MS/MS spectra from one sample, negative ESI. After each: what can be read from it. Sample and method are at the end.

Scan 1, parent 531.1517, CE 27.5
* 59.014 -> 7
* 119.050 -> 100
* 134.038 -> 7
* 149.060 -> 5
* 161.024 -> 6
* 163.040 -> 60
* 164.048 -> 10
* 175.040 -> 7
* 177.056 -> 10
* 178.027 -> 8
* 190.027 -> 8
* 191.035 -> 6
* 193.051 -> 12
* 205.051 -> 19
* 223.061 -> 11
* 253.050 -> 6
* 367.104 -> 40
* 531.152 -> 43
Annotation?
Composition C26H27O12-; not identified further.
Assigned peaks: 531.152 precursor | 367.104 C17H19O9- | 253.050 C15H9O4- | 223.061 C11H11O5- | 205.051 C11H9O4- | 193.051 C10H9O4- | 191.035 C10H7O4- | 177.056 C10H9O3- | 175.040 C10H7O3- | 164.048 C9H8O3-• | 163.040 C9H7O3- | 161.024 C9H5O3- | 149.060 C9H9O2- | 119.050 C8H7O- | 59.014 C2H3O2-

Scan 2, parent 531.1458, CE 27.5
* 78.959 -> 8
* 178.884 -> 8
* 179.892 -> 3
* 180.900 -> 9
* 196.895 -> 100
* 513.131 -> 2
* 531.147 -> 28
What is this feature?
Unknown.

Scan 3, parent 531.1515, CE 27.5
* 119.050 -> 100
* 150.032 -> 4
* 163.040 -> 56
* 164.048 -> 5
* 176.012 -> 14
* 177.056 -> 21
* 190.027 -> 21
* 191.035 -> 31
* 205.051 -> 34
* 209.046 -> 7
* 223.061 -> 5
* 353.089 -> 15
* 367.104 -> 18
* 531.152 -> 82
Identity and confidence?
C26H27O12-; most likely C26H28O12 as [M-H]-. No structure assigned.
Assigned peaks: 531.152 precursor | 367.104 C17H19O9- | 353.089 C16H17O9- | 223.061 C11H11O5- | 209.046 C10H9O5- | 205.051 C11H9O4- | 191.035 C10H7O4- | 190.027 C10H6O4-• | 177.056 C10H9O3- | 163.040 C9H7O3- | 119.050 C8H7O-

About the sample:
Species named by the depositors: Coptis chinensis
Mass spectrometer: Q Exactive
Data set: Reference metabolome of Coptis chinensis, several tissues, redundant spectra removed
